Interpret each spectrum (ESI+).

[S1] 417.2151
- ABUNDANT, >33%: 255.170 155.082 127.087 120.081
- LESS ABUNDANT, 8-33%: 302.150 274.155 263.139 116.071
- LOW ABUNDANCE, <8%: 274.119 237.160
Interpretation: Ion C21H29N4O5+, likely [M+H]+ of C21H28N4O5; structure open. (p = 0.98). It comes off at 2.5 min.
Possible structures for C21H28N4O5 [M+H]+ (probability): NCC(=O)N1CCCC1C(=O)NC(Cc1ccccc1)C(=O)N1CCCC1C(=O)O (in silico): 0.16 | none of these: 0.84
Peaks: 302.150 = C16H20N3O3+ | 274.155 = C15H20N3O2+ | 274.119 = C14H16N3O3+ | 263.139 = C14H19N2O3+ | 255.170 = C13H23N2O3+ | 237.160 = C13H21N2O2+ | 155.082 = C7H11N2O2+ | 127.087 = C6H11N2O+ | 120.081 = C8H10N+ | 116.071 = C5H10NO2+

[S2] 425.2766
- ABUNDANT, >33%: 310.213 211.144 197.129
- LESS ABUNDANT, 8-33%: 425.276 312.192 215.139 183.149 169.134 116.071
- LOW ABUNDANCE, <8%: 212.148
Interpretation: Ion C21H37N4O5+, likely [M+H]+ of C21H36N4O5; structure open. (p = 0.99). It comes off at 2.6 min.
Possible structures for C21H36N4O5 [M+H]+ (probability): CC(C)CC(N)C(=O)N1CCCC1C(=O)NC(C(=O)N1CCCC1C(=O)O)C(C)C (in silico): 0.14 | CCC(C)C(N)C(=O)N1CCCC1C(=O)NC(C(=O)N1CCCC1C(=O)O)C(C)C (in silico): 0.04 | none of these: 0.82
Peaks: 425.276 = C21H37N4O5+ precursor | 312.192 = C15H26N3O4+ | 310.213 = C16H28N3O3+ | 215.139 = C10H19N2O3+ | 211.144 = C11H19N2O2+ | 197.129 = C10H17N2O2+ | 183.149 = C10H19N2O+ | 169.134 = C9H17N2O+ | 116.071 = C5H10NO2+

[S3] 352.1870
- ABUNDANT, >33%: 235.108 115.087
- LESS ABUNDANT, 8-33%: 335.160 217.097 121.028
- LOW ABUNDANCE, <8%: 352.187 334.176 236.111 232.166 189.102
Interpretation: Ion C17H26N3O5+, likely [M+H]+ of C17H25N3O5; structure open. Likely class: Carboxylic acids and derivatives. (p = 0.99). It comes off at 2.6 min.
Peaks: 352.187 = C17H26N3O5+ precursor | 335.160 = C17H23N2O5+ | 334.176 = C17H24N3O4+ | 235.108 = C12H15N2O3+ | 217.097 = C12H13N2O2+ | 121.028 = C7H5O2+ | 115.087 = C5H11N2O+

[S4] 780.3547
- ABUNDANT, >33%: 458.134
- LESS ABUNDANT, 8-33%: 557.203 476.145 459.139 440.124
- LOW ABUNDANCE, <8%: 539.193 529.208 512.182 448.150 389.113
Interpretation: Unassigned. It comes off at 2.6 min.

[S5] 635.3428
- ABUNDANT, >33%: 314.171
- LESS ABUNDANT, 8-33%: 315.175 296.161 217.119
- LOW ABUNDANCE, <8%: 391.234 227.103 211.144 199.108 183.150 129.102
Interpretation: Ion C30H47N6O9+, likely [M+H]+ of C30H46N6O9; structure open. Likely class: Polypeptides. (p = 0.91). It comes off at 2.7 min.
Possible structures for C30H46N6O9 [M+H]+ (probability): CC(C)CC(NC(=O)C1CCCN1C(=O)C1CCC(=O)N1)C(=O)N1CCCC1C(=O)N1CCCC1C(=O)NC(C(=O)O)C(C)O (in silico): 0.13 | CCC(C)C(NC(=O)C1CCCN1C(=O)C1CCC(=O)N1)C(=O)N1CCCC1C(=O)N1CCCC1C(=O)NC(C(=O)O)C(C)O (in silico): 0.03 | none of these: 0.84
Peaks: 314.171 = C14H24N3O5+ | 296.161 = C14H22N3O4+ | 211.144 = C11H19N2O2+ | 199.108 = C9H15N2O3+ | 183.150 = C10H19N2O+ | 129.102 = C6H13N2O+

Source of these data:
Organism or sample type: Streptomyces sp.
Acquired on: Q Exactive
Preparation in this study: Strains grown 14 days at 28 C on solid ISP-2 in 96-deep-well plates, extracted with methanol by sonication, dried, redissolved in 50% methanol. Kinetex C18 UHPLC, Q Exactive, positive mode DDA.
Material: culture extract
Time: 14 days
Medium: ISP-2 agar
Extract: methanol
Method: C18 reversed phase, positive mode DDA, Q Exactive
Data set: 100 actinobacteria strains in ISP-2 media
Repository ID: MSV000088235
